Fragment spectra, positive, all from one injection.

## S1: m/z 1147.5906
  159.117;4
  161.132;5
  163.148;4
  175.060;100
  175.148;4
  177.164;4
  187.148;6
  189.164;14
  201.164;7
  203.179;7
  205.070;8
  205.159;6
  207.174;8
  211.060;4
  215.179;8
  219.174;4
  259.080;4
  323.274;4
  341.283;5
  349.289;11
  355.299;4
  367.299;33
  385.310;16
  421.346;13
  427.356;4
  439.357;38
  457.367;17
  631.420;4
Ion C56H91O24+, likely [M+H]+ of C56H90O24; structure open. Class: Prenol lipids. Confidence 0.91. Observed at 401 s.

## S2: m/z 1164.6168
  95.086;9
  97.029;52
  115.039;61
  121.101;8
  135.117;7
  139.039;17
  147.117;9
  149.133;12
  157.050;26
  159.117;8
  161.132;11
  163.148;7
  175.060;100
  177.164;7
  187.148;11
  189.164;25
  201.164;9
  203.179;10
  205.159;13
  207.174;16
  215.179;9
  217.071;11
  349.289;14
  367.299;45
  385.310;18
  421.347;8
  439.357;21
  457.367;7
Assigned ions: 367.299 C26H39O+, 175.060 C7H11O5+, 115.039 C5H7O3+, 97.029 C5H5O2+. Ion C56H94NO24+, likely [M+NH4]+ of C56H90O24; structure open. Confidence 0.97. Observed at 404 s.

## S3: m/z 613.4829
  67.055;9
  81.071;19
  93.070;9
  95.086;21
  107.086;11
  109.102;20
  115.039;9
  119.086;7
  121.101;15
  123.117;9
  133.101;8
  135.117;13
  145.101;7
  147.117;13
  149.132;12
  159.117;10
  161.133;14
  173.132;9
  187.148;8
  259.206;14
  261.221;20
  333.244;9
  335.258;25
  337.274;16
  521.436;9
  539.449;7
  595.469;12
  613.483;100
Composition C39H65O5+; not identified further. Class: Glycerolipids. Confidence 1.00. Observed at 404 s.

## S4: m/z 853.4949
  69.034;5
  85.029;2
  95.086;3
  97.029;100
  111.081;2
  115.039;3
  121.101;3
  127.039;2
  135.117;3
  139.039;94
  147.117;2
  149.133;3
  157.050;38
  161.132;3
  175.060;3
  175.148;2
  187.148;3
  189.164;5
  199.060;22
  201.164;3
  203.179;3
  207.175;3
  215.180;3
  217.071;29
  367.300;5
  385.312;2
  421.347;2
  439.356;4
Composition C45H73O15+; not identified further. Class: Steroids and steroid derivatives. Confidence 0.99. Observed at 405 s.

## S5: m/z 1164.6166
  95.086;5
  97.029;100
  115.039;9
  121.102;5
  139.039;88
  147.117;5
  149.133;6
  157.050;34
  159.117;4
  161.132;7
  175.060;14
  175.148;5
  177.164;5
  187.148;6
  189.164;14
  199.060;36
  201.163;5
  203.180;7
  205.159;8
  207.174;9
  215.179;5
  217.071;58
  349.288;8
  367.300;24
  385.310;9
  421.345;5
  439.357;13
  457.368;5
Fragment formulas: 217.071 C9H13O6+, 199.060 C9H11O5+, 139.039 C7H7O3+, 97.029 C5H5O2+. Ion C56H94NO24+, likely [M+NH4]+ of C56H90O24; structure open. Confidence 0.92. Observed at 405 s.

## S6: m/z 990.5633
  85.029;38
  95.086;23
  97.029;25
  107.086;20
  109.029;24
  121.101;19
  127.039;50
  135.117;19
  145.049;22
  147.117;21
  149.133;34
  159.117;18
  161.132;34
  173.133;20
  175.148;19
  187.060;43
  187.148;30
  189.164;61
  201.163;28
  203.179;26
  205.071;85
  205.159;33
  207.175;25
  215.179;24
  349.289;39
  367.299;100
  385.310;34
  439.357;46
Ion C49H84NO19+, likely [M+NH4]+ of C49H80O19; structure open. Class: Steroids and steroid derivatives. Confidence 0.96. Observed at 405 s.

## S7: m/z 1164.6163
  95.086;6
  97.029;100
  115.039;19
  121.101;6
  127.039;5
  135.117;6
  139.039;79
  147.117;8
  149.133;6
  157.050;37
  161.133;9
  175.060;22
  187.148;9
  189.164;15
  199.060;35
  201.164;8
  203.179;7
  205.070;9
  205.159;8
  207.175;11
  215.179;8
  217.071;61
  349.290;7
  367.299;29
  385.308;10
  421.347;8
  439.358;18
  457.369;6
Assigned ions: 217.071 C9H13O6+, 157.050 C7H9O4+, 139.039 C7H7O3+, 97.029 C5H5O2+. Ion C56H94NO24+, likely [M+NH4]+ of C56H90O24; structure open. Confidence 0.94. Observed at 406 s.

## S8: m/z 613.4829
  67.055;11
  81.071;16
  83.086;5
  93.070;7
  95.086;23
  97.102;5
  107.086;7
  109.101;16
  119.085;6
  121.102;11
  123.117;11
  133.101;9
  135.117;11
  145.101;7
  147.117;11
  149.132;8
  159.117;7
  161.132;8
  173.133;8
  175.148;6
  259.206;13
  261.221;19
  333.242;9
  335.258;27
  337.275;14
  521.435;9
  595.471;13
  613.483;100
Composition C39H65O5+; not identified further. Class: Glycerolipids. Confidence 1.00. Observed at 406 s.

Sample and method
Organism or sample type: Asplenium musifolium
MS platform: Orbitrap Fusion
Sample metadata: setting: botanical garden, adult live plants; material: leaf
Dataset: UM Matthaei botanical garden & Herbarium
